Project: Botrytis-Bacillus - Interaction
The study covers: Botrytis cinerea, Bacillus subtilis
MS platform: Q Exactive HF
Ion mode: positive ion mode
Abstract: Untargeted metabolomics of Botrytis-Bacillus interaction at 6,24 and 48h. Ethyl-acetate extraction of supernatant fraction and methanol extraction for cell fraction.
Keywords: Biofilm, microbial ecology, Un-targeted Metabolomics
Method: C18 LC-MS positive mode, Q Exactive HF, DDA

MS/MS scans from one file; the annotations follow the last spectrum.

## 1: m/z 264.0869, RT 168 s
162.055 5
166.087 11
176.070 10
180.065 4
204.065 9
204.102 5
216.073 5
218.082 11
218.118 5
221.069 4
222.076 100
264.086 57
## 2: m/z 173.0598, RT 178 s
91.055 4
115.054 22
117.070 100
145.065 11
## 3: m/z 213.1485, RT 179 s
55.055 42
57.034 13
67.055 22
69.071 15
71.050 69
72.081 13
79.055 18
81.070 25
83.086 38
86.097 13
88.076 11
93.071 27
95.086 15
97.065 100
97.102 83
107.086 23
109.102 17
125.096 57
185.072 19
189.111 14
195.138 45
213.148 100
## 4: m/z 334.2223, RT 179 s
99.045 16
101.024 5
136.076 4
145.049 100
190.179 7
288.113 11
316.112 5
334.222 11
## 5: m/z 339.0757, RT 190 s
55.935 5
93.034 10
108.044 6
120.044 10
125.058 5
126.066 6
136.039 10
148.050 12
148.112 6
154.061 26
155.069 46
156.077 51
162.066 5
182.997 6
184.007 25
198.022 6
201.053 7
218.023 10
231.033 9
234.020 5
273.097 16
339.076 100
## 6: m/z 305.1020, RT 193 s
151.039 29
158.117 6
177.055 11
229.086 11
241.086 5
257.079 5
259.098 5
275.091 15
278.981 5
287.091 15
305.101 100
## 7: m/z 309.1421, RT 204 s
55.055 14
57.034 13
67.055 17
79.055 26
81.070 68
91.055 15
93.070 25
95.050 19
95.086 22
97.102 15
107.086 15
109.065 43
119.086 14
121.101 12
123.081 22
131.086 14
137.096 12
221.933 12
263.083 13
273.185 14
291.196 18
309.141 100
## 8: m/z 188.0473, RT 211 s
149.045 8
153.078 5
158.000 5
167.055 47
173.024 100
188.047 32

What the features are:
1 (264.0869): Likely formula C13H13NO5 ([M+H]+, ion C13H14NO5+).
Fragment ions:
  264.086 C13H14NO5+ (precursor)
  222.076 C11H12NO4+ (C2H2O lost)
  218.082 C12H12NO3+ (CH2O2 lost)
  204.065 C11H10NO3+ (C2H4O2 lost)
  180.065 C9H10NO3+ (C4H4O2 lost)
  176.070 C10H10NO2+ (C3H4O3 lost)
  166.087 C9H12NO2+ (C4H2O3 lost)
  162.055 C9H8NO2+ (C4H6O3 lost)
2 (173.0598): The ion is C11H9O2+.
Fragment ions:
  145.065 C10H9O+ (CO lost)
  117.070 C9H9+ (C2O2 lost)
  115.054 C9H7+ (C2H2O2 lost)
  91.055 C7H7+ (C4H2O2 lost)
3 (213.1485): Level 4: C12H21O3+.
Fragment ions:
  213.148 C12H21O3+ (precursor)
  195.138 C12H19O2+ (H2O lost)
  125.096 C8H13O+ (C4H8O2 lost)
  109.102 C8H13+ (C4H8O3 lost)
  107.086 C8H11+ (C4H10O3 lost)
  97.102 C7H13+ (C5H8O3 lost)
  97.065 C6H9O+ (C6H12O2 lost)
  95.086 C7H11+ (C5H10O3 lost)
  93.071 C7H9+ (C5H12O3 lost)
  83.086 C6H11+ (C6H10O3 lost)
  81.070 C6H9+ (C6H12O3 lost)
  79.055 C6H7+ (C6H14O3 lost)
  71.050 C4H7O+ (C8H14O2 lost)
  69.071 C5H9+ (C7H12O3 lost)
  67.055 C5H7+ (C7H14O3 lost)
  57.034 C3H5O+ (C9H16O2 lost)
  55.055 C4H7+ (C8H14O3 lost)
4 (334.2223): The ion is C16H32NO6+.
Fragment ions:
  334.222 C16H32NO6+ (precursor)
  145.049 C6H9O4+ (C10H23NO2 lost)
  136.076 C8H10NO+ (C8H22O5 lost)
  101.024 C4H5O3+
  99.045 C5H7O2+
5 (339.0757): Likely formula C13H14N4O5S ([M+H]+, ion C13H15N4O5S+). Class: Benzene and substituted derivatives.
Fragment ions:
  339.076 C13H15N4O5S+ (precursor)
  234.020 C9H6N4O2S+•
  201.053 C10H7N3O2+•
  198.022 C8H8NO3S+ (C5H7N3O2 lost)
  184.007 C7H6NO3S+ (C6H9N3O2 lost)
  182.997 C5H3N4O2S+ (C8H12O3 lost)
  162.066 C8H8N3O+ (C5H7NO4S lost)
  156.077 C6H10N3O2+ (C7H5NO3S lost)
  155.069 C6H9N3O2+•
  154.061 C6H8N3O2+ (C7H7NO3S lost)
  148.112 C10H14N+ (C3HN3O5S lost)
  148.050 C7H6N3O+ (C6H9NO4S lost)
  136.039 C7H6NO2+
  126.066 C5H8N3O+
  120.044 C7H6NO+
  108.044 C6H6NO+
  93.034 C6H5O+
Possible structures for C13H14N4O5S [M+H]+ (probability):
  COc1cc(NS(=O)(=O)c2ccc(NC=O)cc2)nc(OC)n1 (0.49)
  COc1cc(OC)nc(NS(=O)(=O)c2ccc(NC=O)cc2)n1 (in silico) (0.06)
  something else (0.45)
6 (305.1020): Likely formula C16H16O6 ([M+H]+, ion C16H17O6+).
Fragment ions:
  305.101 C16H17O6+ (precursor)
  275.091 C15H15O5+ (CH2O lost)
  259.098 C15H15O4+ (CH2O2 lost)
  241.086 C15H13O3+ (CH2O2 + H2O lost)
  229.086 C14H13O3+ (C2H4O3 lost)
  177.055 C10H9O3+ (C6H8O3 lost)
  151.039 C8H7O3+ (C8H10O3 lost)
Possible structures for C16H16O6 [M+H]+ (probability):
  Photinide B, COc1cccc2c1C(=O)C(=C(CO)C1OC(=O)CC1C)O2 (0.27)
  something else (0.73)
7 (309.1421): Likely formula C13H22N2O5 ([M+Na]+, ion C13H22N2NaO5+). Class: Carboxylic acids and derivatives. Another ion of the same compound would help confirm this.
Fragment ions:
  309.141 C13H22N2NaO5+ (precursor)
  137.096 C9H13O+ (C4H9N2NaO4 lost)
  131.086 C10H11+ (C3H11N2NaO5 lost)
  123.081 C8H11O+ (C5H11N2NaO4 lost)
  121.101 C9H13+ (C4H9N2NaO5 lost)
  119.086 C9H11+ (C4H11N2NaO5 lost)
  109.065 C7H9O+
  107.086 C8H11+
  97.102 C7H13+
  95.086 C7H11+
  95.050 C6H7O+
  93.070 C7H9+
  91.055 C7H7+
  81.070 C6H9+
  79.055 C6H7+
  67.055 C5H7+
  57.034 C3H5O+
  55.055 C4H7+
8 (188.0473): The ion is C8H11ClNO2+. Possibly formed in the source.
Fragment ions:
  188.047 C8H11ClNO2+ (precursor)
  173.024 C7H8ClNO2+•
  158.000 C6H5ClNO2+ (C2H6 lost)
